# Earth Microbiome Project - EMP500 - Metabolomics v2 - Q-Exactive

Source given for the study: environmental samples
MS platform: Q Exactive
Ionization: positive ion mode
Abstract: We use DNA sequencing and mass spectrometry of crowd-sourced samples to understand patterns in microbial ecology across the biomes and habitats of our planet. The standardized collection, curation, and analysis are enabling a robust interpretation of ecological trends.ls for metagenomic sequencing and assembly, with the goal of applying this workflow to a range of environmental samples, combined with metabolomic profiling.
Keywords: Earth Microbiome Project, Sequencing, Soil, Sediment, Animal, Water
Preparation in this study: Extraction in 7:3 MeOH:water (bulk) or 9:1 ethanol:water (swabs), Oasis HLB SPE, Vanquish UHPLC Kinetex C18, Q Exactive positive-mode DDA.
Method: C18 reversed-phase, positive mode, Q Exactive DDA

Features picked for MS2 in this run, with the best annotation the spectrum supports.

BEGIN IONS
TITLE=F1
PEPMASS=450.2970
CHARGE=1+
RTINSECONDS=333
57.0703 7 C4H9+
71.0732 8
71.0858 7 C5H11+
86.0965 100 C5H12N+
95.0855 8 C7H11+
124.9997 22 C2H6O4P+
163.0154 33 C5H8O4P+
184.0732 8 C5H15NO4P+
391.2242 18 C19H36O6P+ (C3H9N lost)
450.2974 98 C22H45NO6P+ precursor
END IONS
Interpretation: Ion formula C22H45NO6P+; adduct and structure open.

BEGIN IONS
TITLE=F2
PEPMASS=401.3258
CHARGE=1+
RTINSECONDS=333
55.0547 52 C4H7+
67.0546 46 C5H7+
69.0702 100 C5H9+
81.0700 86 C6H9+
83.0856 90 C6H11+
95.0855 99 C7H11+
97.1012 88 C7H13+
109.1012 51 C8H13+
365.3049 73
383.3159 51 C23H43O4+ (H2O lost)
END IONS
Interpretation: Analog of MG 18:1; mass difference +44.0262, +C2H4O. (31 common, 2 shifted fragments) Likely C23H44O5, observed as [M+H]+. Treat the relationship as a lead only.

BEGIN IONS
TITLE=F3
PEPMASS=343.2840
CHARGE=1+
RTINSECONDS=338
67.0546 14 C5H7+
69.0702 20 C5H9+
81.0700 31 C6H9+
83.0856 25 C6H11+
95.0855 42 C7H11+
97.1012 23 C7H13+
109.1012 29 C8H13+
121.1012 13
123.1168 13 C9H15+
297.2787 100 C19H37O2+ (CH2O2 lost)
END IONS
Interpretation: Likely formula C20H38O4 ([M+H]+, ion C20H39O4+).

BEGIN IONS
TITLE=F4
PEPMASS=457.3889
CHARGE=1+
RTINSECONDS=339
67.0546 52 C5H7+
81.0701 89 C6H9+
95.0856 100 C7H11+
107.0855 32 C8H11+
109.1012 67 C8H13+
121.1011 57
123.1167 30 C9H15+
135.1167 47
385.3467 35 C27H45O+ (H8O4 lost)
403.3576 52 C27H47O2+ (3 H2O lost)
END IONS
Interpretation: Ion formula C27H53O5+; adduct and structure open. Another ion of the same compound would help confirm this.

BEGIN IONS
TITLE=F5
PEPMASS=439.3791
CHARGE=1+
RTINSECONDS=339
67.0546 43 C5H7+
81.0700 85 C6H9+
93.0699 31 C7H9+
95.0855 100 C7H11+
107.0855 35 C8H11+
109.1012 64 C8H13+
121.1012 59
135.1168 40
385.3473 35
403.3585 49
END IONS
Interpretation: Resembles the [M+H]+ spectrum of MG 24:1 (m/z 441.3938); the precursor differs by -H2. (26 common, 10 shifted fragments) Formula C27H50O4, [M+H]+. Likely change: two fewer hydrogens (one more ring or double bond). Treat the relationship as a lead only.
